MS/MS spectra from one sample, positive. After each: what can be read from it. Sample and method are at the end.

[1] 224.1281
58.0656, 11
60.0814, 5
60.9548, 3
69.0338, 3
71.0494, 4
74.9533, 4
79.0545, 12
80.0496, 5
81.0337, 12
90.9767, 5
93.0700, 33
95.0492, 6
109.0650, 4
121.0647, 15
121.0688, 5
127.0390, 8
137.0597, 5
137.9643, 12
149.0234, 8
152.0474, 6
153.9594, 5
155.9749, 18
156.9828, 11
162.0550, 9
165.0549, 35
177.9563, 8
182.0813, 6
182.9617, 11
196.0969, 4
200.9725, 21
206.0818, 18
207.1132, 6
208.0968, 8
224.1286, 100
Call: Ion formula C12H18NO3+; adduct and structure open. RT 9.0 min.
Annotated peaks: 58.0656 C3H8N+; 60.0814 C3H10N+; 69.0338 C4H5O+; 71.0494 C4H7O+; 79.0545 C6H7+; 80.0496 C5H6N+; 81.0337 C5H5O+; 93.0700 C7H9+; 95.0492 C6H7O+; 109.0650 C7H9O+; 121.0647 C8H9O+; 127.0390 C6H7O3+ loss of C6H11N; 137.0597 C8H9O2+ loss of C4H9NO; 152.0474 C8H8O3+•; 162.0550 C9H8NO2+ loss of C3H10O; 165.0549 C9H9O3+ loss of C3H9N; 182.0813 C9H12NO3+ loss of C3H6; 196.0969 C10H14NO3+ loss of C2H4; 208.0968 C11H14NO3+ loss of CH4; 224.1286 C12H18NO3+ (precursor)

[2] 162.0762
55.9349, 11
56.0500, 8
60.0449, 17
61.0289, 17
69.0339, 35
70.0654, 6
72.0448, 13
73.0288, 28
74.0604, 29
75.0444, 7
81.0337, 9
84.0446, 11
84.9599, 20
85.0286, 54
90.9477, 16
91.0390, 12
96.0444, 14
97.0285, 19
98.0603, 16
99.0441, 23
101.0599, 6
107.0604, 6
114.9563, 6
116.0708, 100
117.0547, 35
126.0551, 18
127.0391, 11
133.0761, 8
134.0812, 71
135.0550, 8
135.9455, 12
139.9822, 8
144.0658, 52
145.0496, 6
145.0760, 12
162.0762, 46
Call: Ion formula C6H12NO4+; adduct and structure open. RT 9.1 min.
Annotated peaks: 56.0500 C3H6N+; 60.0449 C2H6NO+; 61.0289 C2H5O2+; 69.0339 C4H5O+ loss of C2H7NO3; 70.0654 C4H8N+ loss of C2H4O4; 72.0448 C3H6NO+ loss of C3H6O3; 73.0288 C3H5O2+ loss of C3H7NO2; 74.0604 C3H8NO+ loss of C3H4O3; 75.0444 C3H7O2+ loss of C3H5NO2; 81.0337 C5H5O+ loss of CH7NO3; 84.0446 C4H6NO+ loss of C2H6O3; 85.0286 C4H5O2+ loss of C2H7NO2; 91.0390 C3H7O3+ loss of C3H5NO; 96.0444 C5H6NO+ loss of CH6O3; 97.0285 C5H5O2+ loss of CH7NO2; 98.0603 C5H8NO+ loss of CH2O2 + H2O; 99.0441 C5H7O2+ loss of CH5NO2; 101.0599 C5H9O2+ loss of CH3NO2; 116.0708 C5H10NO2+ loss of CH2O2; 117.0547 C5H9O3+ loss of CH3NO; 126.0551 C6H8NO2+ loss of 2 H2O; 127.0391 C6H7O3+ loss of H2O + NH3; 134.0812 C5H12NO3+ loss of CO; 144.0658 C6H10NO3+ loss of H2O; 145.0496 C6H9O4+ loss of NH3; 162.0762 C6H12NO4+ (precursor)

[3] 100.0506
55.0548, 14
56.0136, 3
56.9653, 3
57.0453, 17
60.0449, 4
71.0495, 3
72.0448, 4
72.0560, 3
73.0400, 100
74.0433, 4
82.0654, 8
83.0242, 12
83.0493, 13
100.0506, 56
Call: C3H6N3O+; most likely C3H5N3O as [M+H]+. No structure assigned. RT 9.1 min.
Chance of each structure for C3H5N3O [M+H]+: 0.13 cyanomethylurea, N#CCNC(N)=O; 0.07 5-amino-1H-imidazol-4-ol, Nc1[nH]cnc1O; 0.06 N=C1OC(=N)C1N (in silico); 0.05 4-amino-1,3-dihydroimidazol-2-one, Nc1c[nH]c(=O)[nH]1; 0.05 2,5-dihydro-1H-1,3,5-triazin-6-one, O=C1NC=NCN1; 0.64 something else
Annotated peaks: 57.0453 C2H5N2+ loss of HNCO; 73.0400 C2H5N2O+ loss of HCN; 83.0242 C3H3N2O+ loss of NH3; 100.0506 C3H6N3O+ (precursor)

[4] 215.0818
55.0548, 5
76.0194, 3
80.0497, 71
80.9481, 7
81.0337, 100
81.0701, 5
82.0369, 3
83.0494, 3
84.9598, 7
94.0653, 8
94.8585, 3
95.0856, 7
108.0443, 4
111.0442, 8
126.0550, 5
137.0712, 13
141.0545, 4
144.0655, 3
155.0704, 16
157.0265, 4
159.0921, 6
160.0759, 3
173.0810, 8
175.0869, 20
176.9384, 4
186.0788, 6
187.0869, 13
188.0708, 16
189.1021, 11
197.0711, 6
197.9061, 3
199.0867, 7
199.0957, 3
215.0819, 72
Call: Ion formula C12H11N2O2+; adduct and structure open. RT 9.1 min.
Annotated peaks: 55.0548 C4H7+; 80.0497 C5H6N+; 81.0337 C5H5O+; 94.0653 C6H8N+; 111.0442 C6H7O2+; 126.0550 C6H8NO2+ loss of C6H3N; 159.0921 C10H11N2+ loss of C2O2; 187.0869 C11H11N2O+ loss of CO; 188.0708 C11H10NO2+ loss of HCN; 197.0711 C12H9N2O+ loss of H2O; 215.0819 C12H11N2O2+ (precursor)

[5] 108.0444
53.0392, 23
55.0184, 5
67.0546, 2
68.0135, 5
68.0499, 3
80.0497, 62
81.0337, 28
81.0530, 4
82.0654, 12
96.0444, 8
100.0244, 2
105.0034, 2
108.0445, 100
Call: Ion formula C6H6NO+; adduct and structure open. RT 9.1 min.
Chance of each structure: 0.06 3-amino-4-hydroxycyclohexa-2,5-dien-1-one, NC1=CC(=O)C=CC1O as [M+H-H2O]+; 0.05 Pyridine-3-carbaldehyde, O=Cc1cccnc1 as [M+H]+; 0.89 something else
Annotated peaks: 53.0392 C4H5+ loss of C2HNO; 55.0184 C3H3O+ loss of C3H3N; 68.0135 C3H2NO+ loss of C3H4; 80.0497 C5H6N+ loss of CO; 81.0337 C5H5O+ loss of HCN; 108.0445 C6H6NO+ (precursor)

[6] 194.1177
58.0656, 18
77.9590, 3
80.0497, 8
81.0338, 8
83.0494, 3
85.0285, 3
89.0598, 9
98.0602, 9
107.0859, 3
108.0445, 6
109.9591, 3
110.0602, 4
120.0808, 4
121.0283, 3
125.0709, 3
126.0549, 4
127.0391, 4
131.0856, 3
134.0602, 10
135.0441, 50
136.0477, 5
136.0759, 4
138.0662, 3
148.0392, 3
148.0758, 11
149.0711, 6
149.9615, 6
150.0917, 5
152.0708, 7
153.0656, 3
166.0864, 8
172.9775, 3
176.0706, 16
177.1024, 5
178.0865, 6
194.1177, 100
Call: Ion formula C11H16NO2+; adduct and structure open. RT 9.1 min.
Chance of each structure: 0.16 (3-carboxyphenyl)methyl-trimethylazanium, C[N+](C)(C)Cc1cccc(C(=O)O)c1 as [M]+; 0.15 (4-carboxyphenyl)methyl-trimethylazanium, C[N+](C)(C)Cc1ccc(C(=O)O)cc1 as [M]+; 0.08 1,3-Benzodioxolylbutanamine, CCC(N)Cc1ccc2c(c1)OCO2 as [M+H]+; 0.03 C[N+](C)(C)Cc1ccc2c(c1)OCO2 as [M]+ (in silico); 0.58 something else
Annotated peaks: 58.0656 C3H8N+; 80.0497 C5H6N+; 81.0338 C5H5O+; 83.0494 C5H7O+; 85.0285 C4H5O2+; 98.0602 C5H8NO+ loss of C6H8O; 107.0859 C8H11+ loss of C3H5NO2; 108.0445 C6H6NO+ loss of C5H10O; 110.0602 C6H8NO+ loss of C5H8O; 120.0808 C8H10N+ loss of C3H6O2; 121.0283 C7H5O2+ loss of C4H11N; 126.0549 C6H8NO2+ loss of C5H8; 131.0856 C10H11+ loss of CH5NO2; 134.0602 C8H8NO+ loss of C3H8O; 135.0441 C8H7O2+ loss of C3H9N; 136.0759 C8H10NO+ loss of C3H6O; 148.0758 C9H10NO+ loss of C2H6O; 150.0917 C9H12NO+ loss of C2H4O; 152.0708 C8H10NO2+ loss of C3H6; 166.0864 C9H12NO2+ loss of C2H4; 178.0865 C10H12NO2+ loss of CH4; 194.1177 C11H16NO2+ (precursor)

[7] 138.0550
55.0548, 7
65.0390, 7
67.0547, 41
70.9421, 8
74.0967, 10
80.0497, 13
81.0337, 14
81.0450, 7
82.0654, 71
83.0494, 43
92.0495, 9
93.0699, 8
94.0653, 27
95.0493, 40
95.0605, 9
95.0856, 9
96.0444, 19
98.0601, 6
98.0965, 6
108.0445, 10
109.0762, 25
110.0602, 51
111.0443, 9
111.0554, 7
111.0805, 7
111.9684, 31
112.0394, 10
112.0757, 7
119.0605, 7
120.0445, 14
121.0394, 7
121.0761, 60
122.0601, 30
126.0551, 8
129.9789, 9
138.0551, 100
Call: Ion formula C7H8NO2+; adduct and structure open. RT 9.1 min.
Annotated peaks: 55.0548 C4H7+ loss of C3HNO2; 65.0390 C5H5+ loss of C2H3NO2; 67.0547 C5H7+ loss of C2HNO2; 80.0497 C5H6N+ loss of C2H2O2; 81.0337 C5H5O+ loss of C2H3NO; 82.0654 C5H8N+ loss of C2O2; 83.0494 C5H7O+ loss of C2HNO; 92.0495 C6H6N+ loss of CH2O2; 94.0653 C6H8N+ loss of CO2; 95.0493 C6H7O+ loss of HNCO; 96.0444 C5H6NO+ loss of C2H2O; 108.0445 C6H6NO+ loss of CH2O; 110.0602 C6H8NO+ loss of CO; 111.0443 C6H7O2+ loss of HCN; 112.0394 C5H6NO2+ loss of C2H2; 120.0445 C7H6NO+ loss of H2O; 138.0551 C7H8NO2+ (precursor)

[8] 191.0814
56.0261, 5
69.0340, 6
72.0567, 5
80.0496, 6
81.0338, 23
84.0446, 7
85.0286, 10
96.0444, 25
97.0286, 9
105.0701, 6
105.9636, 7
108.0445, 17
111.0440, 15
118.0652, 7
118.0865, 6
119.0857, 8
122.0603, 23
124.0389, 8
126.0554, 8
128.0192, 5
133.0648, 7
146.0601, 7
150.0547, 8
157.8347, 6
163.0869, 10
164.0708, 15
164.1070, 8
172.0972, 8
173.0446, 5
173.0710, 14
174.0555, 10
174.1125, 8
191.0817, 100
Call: Ion formula C10H11N2O2+; adduct and structure open. RT 9.1 min.
Annotated peaks: 69.0340 C4H5O+; 80.0496 C5H6N+; 81.0338 C5H5O+; 84.0446 C4H6NO+; 85.0286 C4H5O2+; 96.0444 C5H6NO+ loss of C5H5NO; 97.0286 C5H5O2+ loss of C5H6N2; 105.0701 C8H9+ loss of C2H2N2O2; 108.0445 C6H6NO+ loss of C4H5NO; 111.0440 C6H7O2+ loss of C4H4N2; 118.0652 C8H8N+ loss of C2H3NO2; 119.0857 C9H11+ loss of CN2O2; 122.0603 C7H8NO+ loss of C3H3NO; 124.0389 C6H6NO2+ loss of C4H5N; 126.0554 C6H8NO2+ loss of C4H3N; 133.0648 C9H9O+ loss of CH2N2O; 146.0601 C9H8NO+ loss of CH3NO; 150.0547 C8H8NO2+ loss of C2H3N; 163.0869 C9H11N2O+ loss of CO; 164.0708 C9H10NO2+ loss of HCN; 173.0710 C10H9N2O+ loss of H2O; 174.0555 C10H8NO2+ loss of NH3; 191.0817 C10H11N2O2+ (precursor)

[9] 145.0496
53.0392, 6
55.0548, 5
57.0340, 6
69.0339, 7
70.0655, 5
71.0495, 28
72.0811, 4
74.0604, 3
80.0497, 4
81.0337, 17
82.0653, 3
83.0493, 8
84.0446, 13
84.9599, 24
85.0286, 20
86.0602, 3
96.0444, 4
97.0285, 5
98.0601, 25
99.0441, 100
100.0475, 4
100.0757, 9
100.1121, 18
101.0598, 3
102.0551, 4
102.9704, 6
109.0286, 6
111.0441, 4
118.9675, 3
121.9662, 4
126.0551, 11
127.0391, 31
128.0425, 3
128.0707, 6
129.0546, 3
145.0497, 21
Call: Ion formula C6H9O4+; adduct and structure open. RT 9.1 min.
Annotated peaks: 53.0392 C4H5+ loss of C2H4O4; 55.0548 C4H7+ loss of C2H2O4; 57.0340 C3H5O+ loss of C3H4O3; 69.0339 C4H5O+ loss of C2H4O3; 71.0495 C4H7O+ loss of C2H2O3; 81.0337 C5H5O+ loss of CH2O2 + H2O; 83.0493 C5H7O+ loss of CH2O3; 85.0286 C4H5O2+ loss of C2H4O2; 97.0285 C5H5O2+ loss of CH4O2; 99.0441 C5H7O2+ loss of CH2O2; 109.0286 C6H5O2+ loss of 2 H2O; 127.0391 C6H7O3+ loss of H2O; 145.0497 C6H9O4+ (precursor)

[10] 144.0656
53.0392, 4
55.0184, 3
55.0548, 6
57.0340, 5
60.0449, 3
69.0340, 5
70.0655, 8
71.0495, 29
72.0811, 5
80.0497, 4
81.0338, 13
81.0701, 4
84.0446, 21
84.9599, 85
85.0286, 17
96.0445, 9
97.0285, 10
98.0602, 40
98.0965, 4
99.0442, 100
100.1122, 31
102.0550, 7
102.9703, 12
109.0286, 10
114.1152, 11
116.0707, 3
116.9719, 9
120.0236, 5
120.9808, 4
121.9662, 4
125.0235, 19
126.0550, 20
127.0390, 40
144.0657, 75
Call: Ion formula C6H10NO3+; adduct and structure open. RT 9.1 min.
Annotated peaks: 53.0392 C4H5+ loss of C2H5NO3; 55.0548 C4H7+ loss of C2H3NO3; 57.0340 C3H5O+ loss of C3H5NO2; 69.0340 C4H5O+ loss of C2H5NO2; 70.0655 C4H8N+ loss of C2H2O3; 71.0495 C4H7O+ loss of C2H3NO2; 72.0811 C4H10N+ loss of C2O3; 80.0497 C5H6N+ loss of CH2O2 + H2O; 81.0338 C5H5O+ loss of CH5NO2; 84.0446 C4H6NO+ loss of C2H4O2; 85.0286 C4H5O2+ loss of C2H5NO; 96.0445 C5H6NO+ loss of CH4O2; 97.0285 C5H5O2+ loss of CH5NO; 98.0602 C5H8NO+ loss of CH2O2; 99.0442 C5H7O2+ loss of CH3NO; 102.0550 C4H8NO2+ loss of C2H2O; 109.0286 C6H5O2+ loss of H2O + NH3; 126.0550 C6H8NO2+ loss of H2O; 127.0390 C6H7O3+ loss of NH3; 144.0657 C6H10NO3+ (precursor)

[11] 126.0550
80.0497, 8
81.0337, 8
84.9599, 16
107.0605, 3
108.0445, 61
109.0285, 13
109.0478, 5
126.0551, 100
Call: Ion formula C6H8NO2+; adduct and structure open. RT 9.2 min.
Annotated peaks: 80.0497 C5H6N+ loss of CH2O2; 81.0337 C5H5O+ loss of CH3NO; 108.0445 C6H6NO+ loss of H2O; 109.0285 C6H5O2+ loss of NH3; 126.0551 C6H8NO2+ (precursor)

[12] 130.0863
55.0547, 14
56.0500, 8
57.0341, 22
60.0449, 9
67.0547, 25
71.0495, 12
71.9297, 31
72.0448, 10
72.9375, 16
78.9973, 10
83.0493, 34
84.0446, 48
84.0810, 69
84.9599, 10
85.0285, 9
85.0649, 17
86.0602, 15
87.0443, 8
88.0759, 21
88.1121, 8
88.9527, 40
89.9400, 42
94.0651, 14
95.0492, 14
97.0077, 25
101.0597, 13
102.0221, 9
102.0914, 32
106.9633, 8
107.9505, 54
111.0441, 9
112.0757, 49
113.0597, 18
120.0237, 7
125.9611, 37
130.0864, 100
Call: Ion formula C6H12NO2+; adduct and structure open. RT 9.2 min.
Annotated peaks: 55.0547 C4H7+ loss of C2H5NO2; 57.0341 C3H5O+ loss of C3H7NO; 67.0547 C5H7+ loss of CH5NO2; 71.0495 C4H7O+ loss of C2H5NO; 83.0493 C5H7O+ loss of CH5NO; 85.0285 C4H5O2+ loss of C2H7N; 85.0649 C5H9O+ loss of CH3NO; 87.0443 C4H7O2+ loss of C2H5N; 95.0492 C6H7O+ loss of H2O + NH3; 101.0597 C5H9O2+ loss of CH3N; 113.0597 C6H9O2+ loss of NH3; 130.0864 C6H12NO2+ (precursor)

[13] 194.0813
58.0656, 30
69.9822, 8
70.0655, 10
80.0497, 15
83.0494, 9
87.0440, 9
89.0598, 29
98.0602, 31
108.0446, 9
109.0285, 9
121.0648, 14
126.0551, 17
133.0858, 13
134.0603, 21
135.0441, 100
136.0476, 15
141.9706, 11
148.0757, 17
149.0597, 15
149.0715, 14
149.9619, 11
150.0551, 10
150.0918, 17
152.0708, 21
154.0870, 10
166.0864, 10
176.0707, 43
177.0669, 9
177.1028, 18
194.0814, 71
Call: Ion formula C10H12NO3+; adduct and structure open. RT 9.2 min.
Annotated peaks: 58.0656 C3H8N+; 70.0655 C4H8N+; 80.0497 C5H6N+; 83.0494 C5H7O+; 87.0440 C4H7O2+; 89.0598 C4H9O2+; 98.0602 C5H8NO+ loss of C5H4O2; 108.0446 C6H6NO+ loss of C4H6O2; 109.0285 C6H5O2+ loss of C4H7NO; 121.0648 C8H9O+ loss of C2H3NO2; 126.0551 C6H8NO2+ loss of C4H4O; 134.0603 C8H8NO+ loss of C2H4O2; 135.0441 C8H7O2+ loss of C2H5NO; 148.0757 C9H10NO+ loss of CH2O2; 149.0597 C9H9O2+ loss of CH3NO; 150.0551 C8H8NO2+ loss of C2H4O; 150.0918 C9H12NO+ loss of CO2; 152.0708 C8H10NO2+ loss of C2H2O; 166.0864 C9H12NO2+ loss of CO; 176.0707 C10H10NO2+ loss of H2O; 194.0814 C10H12NO3+ (precursor)

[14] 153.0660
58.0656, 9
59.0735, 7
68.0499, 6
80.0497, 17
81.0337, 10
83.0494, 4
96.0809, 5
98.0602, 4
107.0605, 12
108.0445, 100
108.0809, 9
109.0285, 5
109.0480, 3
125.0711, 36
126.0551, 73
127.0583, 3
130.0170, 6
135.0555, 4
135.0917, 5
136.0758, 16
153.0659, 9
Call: C7H9N2O2+; most likely C7H8N2O2 as [M+H]+. No structure assigned. RT 9.2 min.
Annotated peaks: 68.0499 C4H6N+ loss of C3H3NO2; 80.0497 C5H6N+ loss of C2H3NO2; 81.0337 C5H5O+ loss of C2H4N2O; 98.0602 C5H8NO+ loss of C2HNO; 107.0605 C6H7N2+ loss of CH2O2; 108.0445 C6H6NO+ loss of CH3NO; 109.0285 C6H5O2+ loss of CH4N2; 125.0711 C6H9N2O+ loss of CO; 126.0551 C6H8NO2+ loss of HCN; 153.0659 C7H9N2O2+ (precursor)

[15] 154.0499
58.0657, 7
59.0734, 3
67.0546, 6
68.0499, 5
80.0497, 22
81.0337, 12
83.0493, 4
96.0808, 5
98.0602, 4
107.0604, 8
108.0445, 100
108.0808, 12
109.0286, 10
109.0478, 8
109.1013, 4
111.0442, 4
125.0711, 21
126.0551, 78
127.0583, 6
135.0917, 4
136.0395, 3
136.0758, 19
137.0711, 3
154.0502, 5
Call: C7H8NO3+; most likely C7H7NO3 as [M+H]+. No structure assigned. RT 9.2 min.
Annotated peaks: 67.0546 C5H7+ loss of C2HNO3; 68.0499 C4H6N+ loss of C3H2O3; 80.0497 C5H6N+ loss of C2H2O3; 81.0337 C5H5O+ loss of C2H3NO2; 83.0493 C5H7O+ loss of C2HNO2; 108.0445 C6H6NO+ loss of CH2O2; 109.0286 C6H5O2+ loss of CH3NO; 126.0551 C6H8NO2+ loss of CO; 154.0502 C7H8NO3+ (precursor)

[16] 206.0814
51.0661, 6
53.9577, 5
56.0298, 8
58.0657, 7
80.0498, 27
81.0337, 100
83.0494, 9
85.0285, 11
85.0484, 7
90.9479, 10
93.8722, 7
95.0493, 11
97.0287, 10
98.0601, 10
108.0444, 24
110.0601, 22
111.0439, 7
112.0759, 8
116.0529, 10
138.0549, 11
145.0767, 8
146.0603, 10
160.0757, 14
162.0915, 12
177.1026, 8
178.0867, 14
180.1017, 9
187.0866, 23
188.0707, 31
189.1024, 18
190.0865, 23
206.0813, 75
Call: Ion formula C11H12NO3+; adduct and structure open. RT 9.3 min.
Annotated peaks: 58.0657 C3H8N+; 80.0498 C5H6N+; 81.0337 C5H5O+; 83.0494 C5H7O+; 85.0285 C4H5O2+; 95.0493 C6H7O+; 97.0287 C5H5O2+; 98.0601 C5H8NO+; 108.0444 C6H6NO+ loss of C5H6O2; 110.0601 C6H8NO+ loss of C5H4O2; 111.0439 C6H7O2+ loss of C5H5NO; 138.0549 C7H8NO2+ loss of C4H4O; 146.0603 C9H8NO+ loss of C2H4O2; 160.0757 C10H10NO+ loss of CH2O2; 162.0915 C10H12NO+ loss of CO2; 178.0867 C10H12NO2+ loss of CO; 188.0707 C11H10NO2+ loss of H2O; 206.0813 C11H12NO3+ (precursor)

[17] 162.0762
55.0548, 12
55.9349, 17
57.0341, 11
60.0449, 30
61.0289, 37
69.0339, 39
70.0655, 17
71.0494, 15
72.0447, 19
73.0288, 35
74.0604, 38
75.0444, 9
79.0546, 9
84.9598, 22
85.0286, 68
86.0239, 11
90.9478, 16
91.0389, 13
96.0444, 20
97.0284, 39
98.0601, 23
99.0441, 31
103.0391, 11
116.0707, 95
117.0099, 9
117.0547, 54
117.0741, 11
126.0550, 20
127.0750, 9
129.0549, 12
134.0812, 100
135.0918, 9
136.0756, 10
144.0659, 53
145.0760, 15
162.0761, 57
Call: Not annotated. RT 9.3 min.

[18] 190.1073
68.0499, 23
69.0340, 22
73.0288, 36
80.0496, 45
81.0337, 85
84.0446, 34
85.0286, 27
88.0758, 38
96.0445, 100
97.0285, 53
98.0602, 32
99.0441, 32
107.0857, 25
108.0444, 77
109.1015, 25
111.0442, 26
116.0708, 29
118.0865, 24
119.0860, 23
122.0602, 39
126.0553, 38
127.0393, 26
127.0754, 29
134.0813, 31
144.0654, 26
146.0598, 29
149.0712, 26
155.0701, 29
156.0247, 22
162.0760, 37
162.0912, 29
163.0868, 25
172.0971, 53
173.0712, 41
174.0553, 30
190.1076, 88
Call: Unknown. RT 9.3 min.

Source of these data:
Source: Homo sapiens
Acquired on: Q Exactive
Material: human milk
Keywords: Human milk, Breastmilk
